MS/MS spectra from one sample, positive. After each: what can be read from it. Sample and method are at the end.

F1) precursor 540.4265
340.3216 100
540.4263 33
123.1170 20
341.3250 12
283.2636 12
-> Ion formula C31H58NO6+; adduct and structure open. RT = 7.6 min.
Fragment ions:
- 123.1170 C9H15+
- 283.2636 C18H35O2+
- 340.3216 C21H42NO2+
- 540.4263 C31H58NO6+ precursor

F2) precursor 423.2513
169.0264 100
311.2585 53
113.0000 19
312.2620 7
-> C20H40O7P+; most likely C20H39O7P as [M+H]+. No structure assigned. Likely class: Glycerophospholipids. RT = 7.6 min.
Ranked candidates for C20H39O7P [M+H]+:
- CCCCCCC=CCCCCCCCC(=O)OCC(O)COP(=O)(O)OC (in silico): 0.18
- something else: 0.82
Fragment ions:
- 113.0000 CH6O4P+
- 169.0264 C4H10O5P+
- 311.2585 C19H35O3+

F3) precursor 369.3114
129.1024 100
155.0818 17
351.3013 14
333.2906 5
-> C21H41N2O3+; most likely C21H40N2O3 as [M+H]+. No structure assigned. Likely class: Carboxylic acids and derivatives. RT = 7.3 min.
Ranked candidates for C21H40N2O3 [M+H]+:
- CCCCCCCCCCCC(O)C(C)C(=O)NC1CCCCNC1=O (in silico): 0.10
- CCCCCCCCCCCCC(O)CC(=O)NC1CCCCNC1=O (in silico): 0.03
- something else: 0.87
Fragment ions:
- 129.1024 C6H13N2O+
- 155.0818 C7H11N2O2+
- 333.2906 C21H37N2O+ (loss of 2 H2O)
- 351.3013 C21H39N2O2+ (loss of H2O)

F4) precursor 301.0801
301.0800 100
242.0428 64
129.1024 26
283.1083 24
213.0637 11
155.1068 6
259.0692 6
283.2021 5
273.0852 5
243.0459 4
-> C13H14N2NaO5+; most likely C13H14N2O5 as [M+Na]+. No structure assigned. RT = 2.2 min.
Fragment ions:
- 213.0637 C10H10N2NaO2+ (loss of C3H4O3)
- 242.0428 C11H9NNaO4+ (loss of C2H5NO)
- 259.0692 C11H12N2NaO4+ (loss of C2H2O)
- 273.0852 C12H14N2NaO4+ (loss of CO)
- 301.0800 C13H14N2NaO5+ precursor

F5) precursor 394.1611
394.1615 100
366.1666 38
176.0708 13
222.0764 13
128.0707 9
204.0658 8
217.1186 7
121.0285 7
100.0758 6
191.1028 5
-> C18H24N3O7+; most likely C18H23N3O7 as [M+H]+. No structure assigned. Likely class: Carboxylic acids and derivatives. RT = 4.1 min.
Ranked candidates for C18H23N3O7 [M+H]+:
- CC1OC(c2ccccc2O)=NC1C(=O)NC(CCCCN(O)C=O)C(=O)O (in silico): 0.13
- something else: 0.87
Fragment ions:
- 100.0758 C5H10NO+
- 121.0285 C7H5O2+
- 128.0707 C6H10NO2+
- 176.0708 C10H10NO2+
- 191.1028 C7H15N2O4+
- 204.0658 C11H10NO3+
- 217.1186 C9H17N2O4+
- 222.0764 C11H12NO4+
- 366.1666 C17H24N3O6+ (loss of CO)
- 394.1615 C18H24N3O7+ precursor

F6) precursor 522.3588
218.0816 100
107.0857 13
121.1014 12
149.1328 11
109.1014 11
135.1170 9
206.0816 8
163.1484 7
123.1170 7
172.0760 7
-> The ion is best explained as C33H48NO4+. RT = 8.0 min.
Fragment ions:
- 107.0857 C8H11+
- 109.1014 C8H13+
- 121.1014 C9H13+
- 123.1170 C9H15+
- 135.1170 C10H15+
- 149.1328 C11H17+
- 163.1484 C12H19+
- 172.0760 C11H10NO+
- 206.0816 C11H12NO3+
- 218.0816 C12H12NO3+

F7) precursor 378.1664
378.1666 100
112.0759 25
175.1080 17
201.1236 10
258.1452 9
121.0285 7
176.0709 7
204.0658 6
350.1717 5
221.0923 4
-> C18H24N3O6+; most likely C18H23N3O6 as [M+H]+. No structure assigned. Likely class: Carboxylic acids and derivatives. RT = 4.0 min.
Ranked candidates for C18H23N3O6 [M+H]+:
- CC1OC(c2ccccc2O)=NC1C(=O)NC(CCCCNC=O)C(=O)O (in silico): 0.12
- something else: 0.88
Fragment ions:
- 112.0759 C6H10NO+
- 121.0285 C7H5O2+
- 175.1080 C7H15N2O3+
- 176.0709 C10H10NO2+
- 201.1236 C9H17N2O3+
- 204.0658 C11H10NO3+
- 221.0923 C11H13N2O3+
- 258.1452 C11H20N3O4+
- 350.1717 C17H24N3O5+ (loss of CO)
- 378.1666 C18H24N3O6+ precursor

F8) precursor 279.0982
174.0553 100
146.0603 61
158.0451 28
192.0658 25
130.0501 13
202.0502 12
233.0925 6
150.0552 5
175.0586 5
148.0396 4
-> C13H15N2O5+; most likely C13H14N2O5 as [M+H]+. No structure assigned. Likely class: Organooxygen compounds. RT = 2.2 min.
Ranked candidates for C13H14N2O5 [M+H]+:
- 2-acetamido-4-(2-formamidophenyl)-4-oxobutanoic acid, CC(=O)NC(CC(=O)c1ccccc1NC=O)C(=O)O (in silico): 0.15
- CC(=O)C(=O)NC(CC(=O)c1ccccc1N)C(=O)O: 0.05
- something else: 0.80
Fragment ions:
- 130.0501 C5H8NO3+
- 146.0603 C9H8NO+
- 148.0396 C8H6NO2+
- 150.0552 C8H8NO2+
- 158.0451 C6H8NO4+
- 174.0553 C10H8NO2+
- 192.0658 C10H10NO3+ (loss of C3H5NO2)
- 202.0502 C11H8NO3+ (loss of C2H7NO2)
- 233.0925 C12H13N2O3+ (loss of CH2O2)

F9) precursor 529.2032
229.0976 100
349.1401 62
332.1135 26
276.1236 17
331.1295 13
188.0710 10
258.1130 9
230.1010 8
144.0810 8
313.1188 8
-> C23H33N2O12+; most likely C23H32N2O12 as [M+H]+. No structure assigned. RT = 0.9 min.
Fragment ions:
- 144.0810 C10H10N+
- 188.0710 C11H10NO2+
- 229.0976 C13H13N2O2+
- 258.1130 C15H16NO3+
- 276.1236 C15H18NO4+
- 331.1295 C17H19N2O5+
- 332.1135 C17H18NO6+
- 349.1401 C17H21N2O6+

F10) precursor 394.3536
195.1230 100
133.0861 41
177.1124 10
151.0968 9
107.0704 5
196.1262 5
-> C21H48NO5+; most likely C21H44O5 as [M+NH4]+. No structure assigned. Likely class: Organooxygen compounds. RT = 8.1 min.
Ranked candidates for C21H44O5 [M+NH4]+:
- 2-[2-[2-(2-tridecoxyethoxy)ethoxy]ethoxy]ethanol, CCCCCCCCCCCCCOCCOCCOCCOCCO: 0.43
- 2-[2-[2-(2-tridecan-7-yloxyethoxy)ethoxy]ethoxy]ethanol, CCCCCCC(CCCCCC)OCCOCCOCCOCCO: 0.03
- CCCCCCCCCCCC(C)OCCOCCOCCOCCO (in silico): 0.03
- something else: 0.51
Fragment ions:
- 107.0704 C4H11O3+
- 151.0968 C6H15O4+
- 195.1230 C8H19O5+

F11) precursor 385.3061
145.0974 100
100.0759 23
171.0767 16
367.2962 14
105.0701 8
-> C21H41N2O4+; most likely C21H40N2O4 as [M+H]+. No structure assigned. Likely class: Carboxylic acids and derivatives. RT = 7.2 min.
Ranked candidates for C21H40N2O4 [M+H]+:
- CCCCCCCCCCCC(O)C(C)C(=O)NC1CCCCN(O)C1=O (in silico): 0.11
- something else: 0.89
Fragment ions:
- 100.0759 C5H10NO+
- 105.0701 C8H9+
- 145.0974 C6H13N2O2+
- 171.0767 C7H11N2O3+
- 367.2962 C21H39N2O3+ (loss of H2O)

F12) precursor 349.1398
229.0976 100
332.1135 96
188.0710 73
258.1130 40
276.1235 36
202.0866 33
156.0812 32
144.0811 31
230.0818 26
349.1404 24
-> Ion formula C17H21N2O6+; adduct and structure open. Co-elutes with F9, which gives this ion as a fragment: possibly formed in the source. RT = 0.9 min.
Fragment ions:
- 144.0811 C10H10N+
- 156.0812 C11H10N+
- 188.0710 C11H10NO2+
- 202.0866 C12H12NO2+
- 229.0976 C13H13N2O2+
- 230.0818 C13H12NO3+
- 258.1130 C15H16NO3+ (loss of C2H5NO3)
- 276.1235 C15H18NO4+ (loss of C2H3NO2)
- 332.1135 C17H18NO6+ (loss of NH3)
- 349.1404 C17H21N2O6+ precursor

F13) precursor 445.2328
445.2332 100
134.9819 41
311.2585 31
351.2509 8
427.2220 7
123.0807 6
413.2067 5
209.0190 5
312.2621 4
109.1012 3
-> C20H39NaO7P+; most likely C20H39O7P as [M+Na]+. No structure assigned. Likely class: Glycerophospholipids. RT = 7.6 min.
Ranked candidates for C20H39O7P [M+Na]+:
- CCCCCCC=CCCCCCCCC(=O)OCC(O)COP(=O)(O)OC (in silico): 0.21
- something else: 0.79
Fragment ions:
- 109.1012 C8H13+
- 134.9819 CH5NaO4P+
- 209.0190 C4H11NaO6P+
- 311.2585 C19H35O3+
- 351.2509 C19H36NaO4+ (loss of CH3O3P)
- 413.2067 C19H35NaO6P+ (loss of CH4O)
- 427.2220 C20H37NaO6P+ (loss of H2O)
- 445.2332 C20H39NaO7P+ precursor

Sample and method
Organism or sample type: Streptomyces sp.
Instrument: Q Exactive
Preparation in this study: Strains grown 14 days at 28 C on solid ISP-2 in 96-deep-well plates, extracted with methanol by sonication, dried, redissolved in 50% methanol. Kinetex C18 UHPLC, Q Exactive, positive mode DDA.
Medium: ISP-2 agar
Extract: methanol
Material: culture extract
Method: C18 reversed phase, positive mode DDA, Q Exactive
Time: 14 days
Data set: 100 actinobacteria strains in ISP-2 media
